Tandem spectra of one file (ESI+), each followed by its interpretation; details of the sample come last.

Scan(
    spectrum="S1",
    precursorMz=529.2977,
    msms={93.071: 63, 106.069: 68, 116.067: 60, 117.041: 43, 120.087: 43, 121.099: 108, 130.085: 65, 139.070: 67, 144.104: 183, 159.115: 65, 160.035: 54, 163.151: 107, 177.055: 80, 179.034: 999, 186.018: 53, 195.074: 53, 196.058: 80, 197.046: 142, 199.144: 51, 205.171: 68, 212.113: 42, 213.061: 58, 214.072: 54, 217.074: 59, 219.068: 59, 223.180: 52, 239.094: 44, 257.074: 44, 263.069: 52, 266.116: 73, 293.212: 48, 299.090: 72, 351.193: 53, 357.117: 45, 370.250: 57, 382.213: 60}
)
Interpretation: No confident match or formula. Eluted at 325 s.

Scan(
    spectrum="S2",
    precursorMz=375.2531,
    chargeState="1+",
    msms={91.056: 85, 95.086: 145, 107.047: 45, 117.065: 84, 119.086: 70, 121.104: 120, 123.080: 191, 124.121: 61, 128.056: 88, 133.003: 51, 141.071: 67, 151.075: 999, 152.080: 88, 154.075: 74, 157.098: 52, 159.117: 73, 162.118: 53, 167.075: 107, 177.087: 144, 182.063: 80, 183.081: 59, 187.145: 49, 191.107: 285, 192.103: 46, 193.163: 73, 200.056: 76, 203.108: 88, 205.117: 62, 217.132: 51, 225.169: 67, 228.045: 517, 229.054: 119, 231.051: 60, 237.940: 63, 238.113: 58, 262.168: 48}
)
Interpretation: Ion formula C23H35O4+; adduct and structure open. Eluted at 346 s.
Peak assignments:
- 191.107 C12H15O2+
- 183.081 C13H11O+
- 159.117 C12H15+
- 151.075 C9H11O2+
- 123.080 C8H11O+

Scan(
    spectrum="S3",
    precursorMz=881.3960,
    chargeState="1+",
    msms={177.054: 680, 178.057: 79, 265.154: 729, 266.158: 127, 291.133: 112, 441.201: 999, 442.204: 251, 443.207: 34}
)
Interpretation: Ion formula C48H57N4O12+; adduct and structure open. Eluted at 263 s.
Peak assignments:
- 441.201 C24H29N2O6+
- 291.133 C15H19N2O4+
- 265.154 C14H21N2O3+
- 177.054 C10H9O3+

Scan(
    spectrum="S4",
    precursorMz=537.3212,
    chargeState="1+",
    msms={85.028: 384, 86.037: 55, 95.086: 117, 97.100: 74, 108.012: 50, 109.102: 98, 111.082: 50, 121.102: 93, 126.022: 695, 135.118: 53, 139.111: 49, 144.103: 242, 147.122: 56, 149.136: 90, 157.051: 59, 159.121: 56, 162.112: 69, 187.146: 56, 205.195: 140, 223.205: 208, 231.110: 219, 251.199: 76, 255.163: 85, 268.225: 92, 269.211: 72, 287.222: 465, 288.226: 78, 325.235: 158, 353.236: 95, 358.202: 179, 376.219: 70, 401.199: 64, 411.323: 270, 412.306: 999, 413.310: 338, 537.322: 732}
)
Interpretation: C25H49N2O8S+; most likely C25H48N2O8S as [M+H]+. No structure assigned. Class: Fatty Acyls. Eluted at 289 s.
Chance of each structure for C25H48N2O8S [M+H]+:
- 0.22 C[N+](C)(C)CC(CC(=O)[O-])OC(=O)CCCCCCCCCCCCCCC(=O)NCCS(=O)(=O)O (in silico)
- 0.78 something else
Peak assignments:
- 537.322 precursor
- 412.306 C23H42NO5+
- 411.323 C23H43N2O4+
- 353.236 C17H37O5S+
- 287.222 C16H31O4+
- 269.211 C16H29O3+
- 223.205 C15H27O+
- 205.195 C15H25+
- 162.112 C7H16NO3+
- 139.111 C9H15O+
- 135.118 C10H15+
- 126.022 C2H8NO3S+
- 121.102 C9H13+
- 109.102 C8H13+
- 108.012 C2H6NO2S+
- 97.100 C7H13+
- 95.086 C7H11+
- 85.028 C4H5O2+

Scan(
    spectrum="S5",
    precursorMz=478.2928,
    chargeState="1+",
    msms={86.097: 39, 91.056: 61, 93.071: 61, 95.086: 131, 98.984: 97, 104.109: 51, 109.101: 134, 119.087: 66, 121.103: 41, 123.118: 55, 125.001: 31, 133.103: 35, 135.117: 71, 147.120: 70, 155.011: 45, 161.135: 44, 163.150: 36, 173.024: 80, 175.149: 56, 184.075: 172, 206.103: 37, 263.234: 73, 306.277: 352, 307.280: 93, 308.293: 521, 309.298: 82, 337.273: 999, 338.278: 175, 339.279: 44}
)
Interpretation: Ion formula C23H45NO7P+; adduct and structure open. Class: Glycerophospholipids. Eluted at 382 s.
Peak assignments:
- 337.273 C21H37O3+
- 184.075 C12H10NO+
- 175.149 C13H19+
- 155.011 C3H8O5P+
- 135.117 C10H15+
- 109.101 C8H13+
- 98.984 H4O4P+
- 95.086 C7H11+

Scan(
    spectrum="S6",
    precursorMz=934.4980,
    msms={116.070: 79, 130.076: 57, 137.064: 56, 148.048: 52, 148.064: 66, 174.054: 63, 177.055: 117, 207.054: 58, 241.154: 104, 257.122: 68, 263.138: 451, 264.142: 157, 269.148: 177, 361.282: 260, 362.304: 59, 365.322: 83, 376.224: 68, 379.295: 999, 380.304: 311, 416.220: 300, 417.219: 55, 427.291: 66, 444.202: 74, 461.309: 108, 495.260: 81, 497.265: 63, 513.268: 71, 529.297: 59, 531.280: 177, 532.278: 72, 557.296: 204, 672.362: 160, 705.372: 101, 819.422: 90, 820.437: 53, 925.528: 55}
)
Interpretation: No confident match or formula. Eluted at 318 s.

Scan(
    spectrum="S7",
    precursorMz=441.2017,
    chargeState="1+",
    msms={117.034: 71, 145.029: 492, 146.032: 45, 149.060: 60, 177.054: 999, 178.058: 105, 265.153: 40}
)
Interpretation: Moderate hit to Diferuloyl putrescine, COc1cc(C=CC(=O)NCCCCNC(=O)C=Cc2ccc(O)c(OC)c2)ccc1O; C24H28N2O6 as [M+H]+. The formula is firmer than the structure. Eluted at 255 s.
Peak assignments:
- 177.054 C10H9O3+
- 149.060 C9H9O2+
- 145.029 C9H5O2+
- 117.034 C8H5O+

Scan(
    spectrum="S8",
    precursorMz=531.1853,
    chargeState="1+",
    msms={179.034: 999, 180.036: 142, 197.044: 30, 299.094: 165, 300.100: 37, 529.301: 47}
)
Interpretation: Ion formula C27H31O11+; adduct and structure open. Eluted at 323 s.
Peak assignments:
- 179.034 C9H7O4+

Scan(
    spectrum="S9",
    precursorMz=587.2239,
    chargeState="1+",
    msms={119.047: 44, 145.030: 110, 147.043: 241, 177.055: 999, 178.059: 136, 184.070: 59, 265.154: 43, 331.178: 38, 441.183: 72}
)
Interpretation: C29H35N2O11+; most likely C29H34N2O11 as [M+H]+. No structure assigned. Eluted at 228 s.
Peak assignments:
- 265.154 C14H21N2O3+
- 177.055 C10H9O3+
- 147.043 C9H7O2+

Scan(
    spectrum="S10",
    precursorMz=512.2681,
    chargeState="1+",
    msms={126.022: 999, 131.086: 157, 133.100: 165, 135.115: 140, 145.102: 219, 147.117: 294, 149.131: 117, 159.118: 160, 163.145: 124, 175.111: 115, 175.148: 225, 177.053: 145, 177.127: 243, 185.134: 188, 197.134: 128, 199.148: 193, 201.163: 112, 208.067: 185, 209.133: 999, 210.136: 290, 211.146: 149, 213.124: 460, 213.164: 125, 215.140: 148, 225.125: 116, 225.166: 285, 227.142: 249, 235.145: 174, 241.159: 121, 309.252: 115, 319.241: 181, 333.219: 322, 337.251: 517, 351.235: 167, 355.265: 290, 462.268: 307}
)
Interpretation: Ion formula C26H42NO7S+; adduct and structure open. Class: Steroids and steroid derivatives. Eluted at 252 s.
Peak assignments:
- 355.265 C21H39O2S+
- 351.235 C21H35O2S+
- 337.251 C24H33O+
- 319.241 C24H31+
- 241.159 C17H21O+
- 227.142 C16H19O+
- 213.164 C16H21+
- 209.133 C16H17+
- 201.163 C15H21+
- 199.148 C15H19+
- 177.127 C12H17O+
- 175.148 C13H19+
- 175.111 C12H15O+
- 147.117 C11H15+
- 145.102 C11H13+
- 133.100 C10H13+
- 131.086 C10H11+
- 126.022 C2H8NO3S+

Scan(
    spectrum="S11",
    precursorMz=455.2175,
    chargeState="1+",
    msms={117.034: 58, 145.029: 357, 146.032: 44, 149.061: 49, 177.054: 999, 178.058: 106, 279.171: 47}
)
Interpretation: C25H31N2O6+; most likely C25H30N2O6 as [M+H]+. No structure assigned. Class: Cinnamic acids and derivatives. Eluted at 270 s.
Chance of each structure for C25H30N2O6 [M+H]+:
- 0.21 COc1cc(C=CC(=O)NCCCCCNC(=O)C=Cc2ccc(O)c(OC)c2)ccc1O (in silico)
- 0.79 something else
Peak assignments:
- 279.171 C15H23N2O3+
- 177.054 C10H9O3+
- 145.029 C9H5O2+

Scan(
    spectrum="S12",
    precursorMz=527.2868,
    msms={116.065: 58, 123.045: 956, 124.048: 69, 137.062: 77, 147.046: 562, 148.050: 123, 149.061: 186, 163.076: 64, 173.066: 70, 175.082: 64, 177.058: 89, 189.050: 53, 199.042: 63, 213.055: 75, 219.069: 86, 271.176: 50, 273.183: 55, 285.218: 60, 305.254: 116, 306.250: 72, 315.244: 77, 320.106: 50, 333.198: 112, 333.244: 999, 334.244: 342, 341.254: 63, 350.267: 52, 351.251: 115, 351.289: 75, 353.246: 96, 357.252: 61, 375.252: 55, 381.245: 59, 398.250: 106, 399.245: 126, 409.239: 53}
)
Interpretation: Unknown. Eluted at 351 s.

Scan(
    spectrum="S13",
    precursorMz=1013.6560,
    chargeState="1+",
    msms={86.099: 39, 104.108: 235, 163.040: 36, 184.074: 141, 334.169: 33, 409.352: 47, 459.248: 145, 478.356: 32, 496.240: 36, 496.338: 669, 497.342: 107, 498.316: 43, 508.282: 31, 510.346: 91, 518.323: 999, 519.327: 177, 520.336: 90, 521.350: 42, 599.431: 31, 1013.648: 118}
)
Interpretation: Ion formula C48H100N2NaO14P2+; adduct and structure open. Class: Glycerophospholipids. Eluted at 402 s.
Peak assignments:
- 1013.648 precursor
- 498.316 C37H40N+
- 104.108 C5H14NO+

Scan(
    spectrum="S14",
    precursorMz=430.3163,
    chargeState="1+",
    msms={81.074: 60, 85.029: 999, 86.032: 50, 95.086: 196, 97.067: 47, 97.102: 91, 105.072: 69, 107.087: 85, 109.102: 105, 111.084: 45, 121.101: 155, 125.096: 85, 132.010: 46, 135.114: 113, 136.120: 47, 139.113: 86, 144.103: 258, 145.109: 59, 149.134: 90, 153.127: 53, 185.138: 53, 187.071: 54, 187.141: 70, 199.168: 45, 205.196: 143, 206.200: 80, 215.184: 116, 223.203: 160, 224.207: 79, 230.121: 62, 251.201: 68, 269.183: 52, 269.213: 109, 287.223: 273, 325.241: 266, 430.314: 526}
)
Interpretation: [M+H]+ of CAR 16:1;O2, C23H43NO6 (rule-based lipid annotation). Eluted at 343 s.
Peak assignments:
- 430.314 precursor
- 251.201 C16H27O2+
- 199.168 C12H23O2+
- 153.127 C10H17O+
- 125.096 C8H13O+
- 121.101 C9H13+
- 95.086 C7H11+
- 85.029 C4H5O2+

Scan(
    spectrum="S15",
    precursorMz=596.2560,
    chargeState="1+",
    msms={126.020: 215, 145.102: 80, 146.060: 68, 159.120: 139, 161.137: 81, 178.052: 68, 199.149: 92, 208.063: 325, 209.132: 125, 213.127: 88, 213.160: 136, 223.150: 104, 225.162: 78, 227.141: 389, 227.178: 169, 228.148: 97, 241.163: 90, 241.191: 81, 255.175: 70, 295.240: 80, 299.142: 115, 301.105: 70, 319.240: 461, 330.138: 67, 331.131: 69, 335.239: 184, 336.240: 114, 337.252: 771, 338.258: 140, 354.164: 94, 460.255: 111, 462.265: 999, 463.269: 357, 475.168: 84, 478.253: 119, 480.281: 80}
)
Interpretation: Ion formula C26H46NO10S2+; adduct and structure open. Another ion of the same compound would help confirm this. Eluted at 244 s.
Peak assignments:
- 337.252 C24H33O+
- 335.239 C21H35OS+
- 330.138 C11H24NO10+
- 301.105 C21H17S+
- 299.142 C22H19O+
- 255.175 C18H23O+
- 241.163 C14H25OS+
- 213.127 C15H17O+
- 209.132 C16H17+
- 208.063 C7H14NO4S+
- 159.120 C9H19S+
- 146.060 C9H8NO+

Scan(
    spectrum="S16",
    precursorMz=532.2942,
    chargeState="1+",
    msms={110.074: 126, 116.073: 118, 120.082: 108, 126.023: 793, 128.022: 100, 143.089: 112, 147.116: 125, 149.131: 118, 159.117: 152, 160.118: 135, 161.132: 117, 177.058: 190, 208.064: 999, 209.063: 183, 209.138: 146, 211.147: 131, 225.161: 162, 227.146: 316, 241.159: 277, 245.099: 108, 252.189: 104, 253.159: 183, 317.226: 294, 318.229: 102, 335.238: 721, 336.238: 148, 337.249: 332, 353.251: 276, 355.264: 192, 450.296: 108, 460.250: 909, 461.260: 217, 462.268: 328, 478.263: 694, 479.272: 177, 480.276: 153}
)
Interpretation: C26H46NO8S+; most likely C26H45NO8S as [M+H]+. No structure assigned. Eluted at 254 s.
Chance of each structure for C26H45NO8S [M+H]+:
- 0.05 CC(CCC(=O)NCCS(=O)(=O)O)C1CCC2C3C(O)CC4C(O)C(O)CCC4(C)C3CC(O)C12C
- 0.04 CC(CCC(=O)NCCS(=O)(=O)O)C1CCC2C3C(O)C(O)C4CC(O)CCC4(C)C3CC(O)C12C (in silico)
- 0.04 CC(CCC(=O)NCCS(=O)(=O)O)C1CCC2(O)C3C(O)CC4CC(O)CC(O)C4(C)C3CCC12C
- 0.87 something else
Peak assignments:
- 478.263 C26H40NO5S+ loss of 3 H2O
- 461.260 C26H39NO4S+•
- 460.250 C26H38NO4S+ loss of H8O4
- 450.296 C26H42O6+•
- 355.264 C24H35O2+
- 353.251 C21H37O2S+
- 335.238 C24H31O+
- 317.226 C24H29+
- 253.159 C18H21O+
- 245.099 C15H17OS+
- 241.159 C17H21O+
- 227.146 C13H23OS+
- 209.138 C9H21O5+
- 209.063 C11H13O2S+
- 208.064 C7H14NO4S+
- 177.058 C7H13O3S+
- 161.132 C12H17+
- 159.117 C12H15+
- 143.089 C8H15S+

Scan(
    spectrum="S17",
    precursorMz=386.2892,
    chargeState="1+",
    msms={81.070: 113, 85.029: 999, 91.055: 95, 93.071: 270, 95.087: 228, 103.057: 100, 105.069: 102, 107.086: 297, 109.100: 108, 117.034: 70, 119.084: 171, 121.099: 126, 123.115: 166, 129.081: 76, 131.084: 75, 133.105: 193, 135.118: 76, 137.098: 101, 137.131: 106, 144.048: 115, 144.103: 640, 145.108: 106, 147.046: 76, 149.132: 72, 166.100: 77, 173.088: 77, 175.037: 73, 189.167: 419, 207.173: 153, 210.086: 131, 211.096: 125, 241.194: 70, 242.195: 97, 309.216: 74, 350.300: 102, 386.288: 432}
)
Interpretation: CAR 14:1;O, C21H39NO5, [M+H]+; acylcarnitine by its class-specific fragments. The places of the oxygens and of any double bond are not determined. Eluted at 299 s.
Peak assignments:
- 386.288 precursor
- 241.194 C18H25+
- 211.096 C11H15O4+
- 207.173 C14H23O+
- 149.132 C11H17+
- 107.086 C8H11+
- 91.055 C7H7+
- 85.029 C4H5O2+
- 81.070 C6H9+

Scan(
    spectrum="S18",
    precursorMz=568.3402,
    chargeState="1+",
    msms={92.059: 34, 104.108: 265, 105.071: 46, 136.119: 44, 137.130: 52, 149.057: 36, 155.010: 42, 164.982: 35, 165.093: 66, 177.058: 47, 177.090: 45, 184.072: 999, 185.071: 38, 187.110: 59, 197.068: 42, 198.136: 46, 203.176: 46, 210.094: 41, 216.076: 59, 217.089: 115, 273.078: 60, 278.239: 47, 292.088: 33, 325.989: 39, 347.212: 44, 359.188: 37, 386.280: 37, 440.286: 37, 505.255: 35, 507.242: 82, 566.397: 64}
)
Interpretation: LPC 22:6, C30H50NO7P, [M+H]+; lysophosphatidylcholine by its class-specific fragments. Eluted at 389 s.
Peak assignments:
- 217.089 C16H11N+•
- 184.072 C9H12O4+•
- 177.090 C11H13O2+
- 155.010 C3H8O5P+
- 105.071 C8H9+
- 104.108 C5H14NO+

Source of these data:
Sample origin: Mus musculus
Mass spectrometer: maXis
Preparation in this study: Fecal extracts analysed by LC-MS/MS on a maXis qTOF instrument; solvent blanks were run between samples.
Run details: material: feces; method: maXis qTOF, LC-MS/MS; time: week 1; treatment: antibiotics (ampicillin, vancomycin, neomycin, metronidazole) and bile acid gavage
Project: Antibiotic Mice Gavage Fecal Longitudinal Study
